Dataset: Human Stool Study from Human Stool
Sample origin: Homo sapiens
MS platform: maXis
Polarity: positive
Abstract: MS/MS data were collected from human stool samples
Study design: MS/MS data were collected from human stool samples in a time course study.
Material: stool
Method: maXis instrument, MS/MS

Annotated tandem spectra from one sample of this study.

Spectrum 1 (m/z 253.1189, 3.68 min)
strong (>30%): 147.092 [C9H11N2+ loss of C3H6O4] 161.107 [C10H13N2+ loss of C2H4O4] 207.112 [C11H15N2O2+ loss of CH2O2] 235.107 [C12H15N2O3+ loss of H2O]
medium (5-30%): 133.076 [C8H9N2+ loss of C4H8O4] 148.095 162.112 165.101 [C9H13N2O+ loss of C3H4O3] 175.088 [C10H11N2O+ loss of C2H6O3] 189.102 [C11H13N2O+ loss of CH2O2 + H2O] 193.096 [C10H13N2O2+ loss of C2H4O2] 208.115 217.096 [C12H13N2O2+ loss of 2 H2O] 236.112
-> Likely formula C12H16N2O4 ([M+H]+, ion C12H17N2O4+). Likely class: Diazines. Estimated probability 0.98.
Ranked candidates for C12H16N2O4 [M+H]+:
  3-ethyl-2,5-pyrazinedipropanoic acid, CCc1nc(CCC(=O)O)cnc1CCC(=O)O, p=43%
  Cc1nc(CCC(=O)O)c(C)nc1CCC(=O)O, p=11%
  O=C(O)CCCc1cnc(CCCC(=O)O)cn1 (in silico), p=3%
  none of these, p=43%

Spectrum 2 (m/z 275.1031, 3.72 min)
strong (>30%): 229.097 [C13H13N2O2+ loss of CH2O2] 257.092 [C14H13N2O3+ loss of H2O]
medium (5-30%): 165.001 172.077 [C11H10NO+ loss of C3H5NO3] 184.075 [C12H10NO+ loss of C2H5NO3] 187.087 [C11H11N2O+ loss of C3H4O3] 200.039 201.102 [C12H13N2O+ loss of C2H2O3] 214.072 215.083 [C12H11N2O2+ loss of C2H4O2] 216.088 230.101 256.061 275.104 [C14H15N2O4+ precursor]
-> Likely formula C14H14N2O4 ([M+H]+, ion C14H15N2O4+). Estimated probability 0.84.
Ranked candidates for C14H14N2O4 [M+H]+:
  Cn1c(C=CCO)c(O)c2c1C(=O)C=C(N1CC1)C2=O, p=5%
  C=C1C2=C(C(=O)C(C)=C(OC)C2=O)N2CC3NC3C12O, p=4%
  CC(=O)c1[nH]c2c(c1CO)C(=O)C(N1CC1)=C(C)C2=O, p=3%
  none of these, p=88%

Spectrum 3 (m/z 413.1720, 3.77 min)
strong (>30%): 190.087 [C11H12NO2+] 245.092 [C13H13N2O3+ loss of C9H12O3] 291.098
medium (5-30%): 132.081 [C9H10N+] 133.065 [C9H9O+] 144.081 [C10H10N+] 146.097 [C10H12N+] 172.076 [C11H10NO+] 191.089 217.097 [C12H13N2O2+ loss of C10H12O4] 235.106 [C12H15N2O3+ loss of C10H10O3] 261.123 [C14H17N2O3+ loss of C8H8O3] 273.124 292.101
-> Likely formula C22H24N2O6 ([M+H]+, ion C22H25N2O6+). Likely class: Carboxylic acids and derivatives. Estimated probability 0.91.
Ranked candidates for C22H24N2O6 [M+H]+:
  O=C(O)CN1C(=O)C(NC(CC(O)c2ccccc2)C(=O)O)CCc2ccccc21 (in silico), p=21%
  none of these, p=79%

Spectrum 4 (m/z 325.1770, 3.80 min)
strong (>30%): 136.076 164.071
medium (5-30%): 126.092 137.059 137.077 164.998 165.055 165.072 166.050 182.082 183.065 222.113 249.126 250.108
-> No annotation.

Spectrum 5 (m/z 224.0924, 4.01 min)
strong (>30%): 108.045 [C6H6NO+ loss of C5H8O3] 136.040 [C7H6NO2+ loss of C4H8O2] 206.081 [C11H12NO3+ loss of H2O]
medium (5-30%): 109.048 110.061 137.042 178.086 [C10H12NO2+ loss of CH2O2] 207.086
weak (<5%): 106.064 138.042 150.093 154.050 [C7H8NO3+ loss of C4H6O] 208.085 224.090 [C11H14NO4+ precursor]
-> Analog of N-Acetyl Mesalazine (CC(=O)Nc1ccc(O)c(C(=O)O)c1); mass difference +28.0313, +C2H4. Formula C11H13NO4, [M+H]+. Treat the relationship as a lead only.

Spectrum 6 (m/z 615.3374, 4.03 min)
strong (>30%): 157.097 [C7H13N2O2+] 167.082 [C8H11N2O2+] 185.092 [C8H13N2O3+] 201.124 [C9H17N2O3+] 203.140 [C9H19N2O3+] 280.166 387.225
medium (5-30%): 173.129 [C8H17N2O2+] 202.125 229.118 290.171 298.178 388.227 395.192
-> Likely formula C27H46N6O10 ([M+H]+, ion C27H47N6O10+). Likely class: Polypeptides. Estimated probability 0.98.

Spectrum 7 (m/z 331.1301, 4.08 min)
strong (>30%): 295.108 [C17H15N2O3+ loss of 2 H2O] 313.119 [C17H17N2O4+ loss of H2O]
medium (5-30%): 108.081 [C7H10N+] 146.024 168.101 [C9H14NO2+ loss of C8H5NO3] 194.082 [C10H12NO3+ loss of C7H7NO2] 212.093 [C10H14NO4+ loss of C7H5NO] 225.102 [C14H13N2O+ loss of C3H6O4] 253.098 [C15H13N2O2+ loss of C2H6O3] 257.129 [C15H17N2O2+ loss of C2H2O3] 285.123 [C16H17N2O3+ loss of CH2O2] 296.112 314.122 331.129 [C17H19N2O5+ precursor]
-> Likely formula C17H18N2O5 ([M+H]+, ion C17H19N2O5+). Estimated probability 0.96.

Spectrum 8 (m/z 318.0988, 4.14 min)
strong (>30%): 123.045 [C7H7O2+ loss of C9H9NO4]
medium (5-30%): 105.037 108.044 [C6H6NO+] 124.048 136.040 [C7H6NO2+ loss of C9H10O4] 137.063 154.051 [C7H8NO3+ loss of C9H8O3] 165.056 [C9H9O3+ loss of C7H7NO3] 178.052 246.138 283.076 300.088 [C16H14NO5+ loss of H2O]
weak (<5%): 144.083 252.028
-> Likely formula C16H15NO6 ([M+H]+, ion C16H16NO6+). Estimated probability 0.94.
Ranked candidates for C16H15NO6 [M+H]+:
  O=C(CCc1ccc(O)c(O)c1)Nc1ccc(O)cc1C(=O)O, p=28%
  none of these, p=72%
